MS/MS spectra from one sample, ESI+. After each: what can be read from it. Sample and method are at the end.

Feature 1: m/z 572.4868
strong (over 25%): 71.0863 [C5H11+]	155.1431 [C10H19O+]	383.3158 [C23H43O4+]
medium (5 to 25%): 57.0708 [C4H9+]	67.0551 [C5H7+]	81.0706 [C6H9+]	85.1019 [C6H13+]	95.0861 [C7H11+]	384.3190
weak (up to 5%): 69.0706	137.1325 [C10H17+]	355.2841	411.3474
What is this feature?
Lipid: TG 30:0 (C33H62O6, [M+NH4]+). Eluted at 781 s.

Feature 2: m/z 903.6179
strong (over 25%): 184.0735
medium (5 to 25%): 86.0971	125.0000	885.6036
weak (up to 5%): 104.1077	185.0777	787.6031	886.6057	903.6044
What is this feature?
Unassigned. Eluted at 782 s.

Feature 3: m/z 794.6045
strong (over 25%): 184.0735 [C5H15NO4P+]
medium (5 to 25%): 86.0971 [C5H12N+]	125.0001 [C2H6O4P+]	794.6061 [C46H85NO7P+ precursor]
weak (up to 5%): 60.0816	185.0770
Annotation?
Level 3: PC O-38:5 | C46H84NO7P | [M+H]+. Eluted at 783 s.

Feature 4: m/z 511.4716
strong (over 25%): 57.0708 [C4H9+]	71.0863 [C5H11+]	85.1018 [C6H13+]	101.0603 [C5H9O2+]	111.0445 [C6H7O2+]	129.0550 [C6H9O3+]	147.0653 [C6H11O4+]	311.2586 [C19H35O3+]
medium (5 to 25%): 55.0551 [C4H7+]	83.0499 [C5H7O+]	91.9301	99.1174 [C7H15+]	329.2688 [C19H37O4+]
weak (up to 5%): 73.0292	113.1330	127.1486	312.2611
Best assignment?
Ion formula C32H63O4+; adduct and structure open. Likely class: Fatty Acyls. Confidence 0.98. Eluted at 785 s.

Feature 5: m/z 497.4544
strong (over 25%): 57.0708 [C4H9+]	71.0863 [C5H11+]	85.1018 [C6H13+]	101.0602 [C5H9O2+]	111.0446 [C6H7O2+]	129.0549 [C6H9O3+]	147.0653 [C6H11O4+]
medium (5 to 25%): 55.0551 [C4H7+]	83.0497 [C5H7O+]	91.9284	91.9347	99.1175 [C7H15+]	113.1329 [C8H17+]	184.0737	297.2434 [C18H33O3+]	311.2586 [C19H35O3+]
weak (up to 5%): 73.0292	83.0861	87.0445	97.1018	315.2549	329.2686
What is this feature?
Ion formula C31H61O4+; adduct and structure open. Likely class: Fatty Acyls. Confidence 0.99. Eluted at 785 s.

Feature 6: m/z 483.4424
strong (over 25%): 57.0708 [C4H9+]	71.0864 [C5H11+]	85.1019 [C6H13+]	101.0602 [C5H9O2+]	111.0447 [C6H7O2+]	129.0548 [C6H9O3+]	147.0655 [C6H11O4+]	297.2419 [C18H33O3+]
medium (5 to 25%): 55.0549 [C4H7+]	83.0499 [C5H7O+]	91.9298	99.1173 [C7H15+]	132.9874	150.1571	283.2244	311.6733	404.3167
weak (up to 5%): 82.0068	111.1174 [C8H15+]
Best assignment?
C30H59O4+; most likely C30H58O4 as [M+H]+. No structure assigned. Likely class: Fatty Acyls. Confidence 0.98. Eluted at 786 s.
Structure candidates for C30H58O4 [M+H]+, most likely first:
  bis(10-methylundecyl) hexanedioate, CC(C)CCCCCCCCCOC(=O)CCCCC(=O)OCCCCCCCCCC(C)C: 0.24
  didodecyl hexanedioate, CCCCCCCCCCCCOC(=O)CCCCC(=O)OCCCCCCCCCCCC: 0.09
  bis(2-ethyldecyl) hexanedioate, CCCCCCCCC(CC)COC(=O)CCCCC(=O)OCC(CC)CCCCCCCC: 0.05
  bis(2-butyloctyl) hexanedioate, CCCCCCC(CCCC)COC(=O)CCCCC(=O)OCC(CCCC)CCCCCC: 0.04
  none of these: 0.58

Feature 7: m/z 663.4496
strong (over 25%): 327.0779 [C18H16O4P+]	383.1409 [C22H24O4P+]	439.2036 [C26H32O4P+]	495.2666 [C30H40O4P+]	551.3293 [C34H48O4P+]	607.3913 [C38H56O4P+ (loss of C4H8)]	663.4544 [C42H64O4P+ precursor]
medium (5 to 25%): 57.0708	251.0451	384.1454	440.2071	496.2691	552.3303	608.3930
weak (up to 5%): 55.0303	91.9309	147.1175	328.0814
Annotation?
[M+H]+ of Tris(2,4-di-tert-butylphenyl)phosphate (C42H63O4P); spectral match. CC(C)(C)c1ccc(OP(=O)(Oc2ccc(C(C)(C)C)cc2C(C)(C)C)Oc2ccc(C(C)(C)C)cc2C(C)(C)C)c(C(C)(C)C)c1. (Organic phosphoric acids and derivatives). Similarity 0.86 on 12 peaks. Eluted at 787 s.

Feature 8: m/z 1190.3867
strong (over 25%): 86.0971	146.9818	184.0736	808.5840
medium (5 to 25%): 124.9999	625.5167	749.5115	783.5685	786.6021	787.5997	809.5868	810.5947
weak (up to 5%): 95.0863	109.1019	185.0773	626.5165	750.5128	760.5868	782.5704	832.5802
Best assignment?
Not annotated. Eluted at 787 s.

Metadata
Organism or sample type: Homo sapiens
Mass spectrometer: Q-Exactive
Preparation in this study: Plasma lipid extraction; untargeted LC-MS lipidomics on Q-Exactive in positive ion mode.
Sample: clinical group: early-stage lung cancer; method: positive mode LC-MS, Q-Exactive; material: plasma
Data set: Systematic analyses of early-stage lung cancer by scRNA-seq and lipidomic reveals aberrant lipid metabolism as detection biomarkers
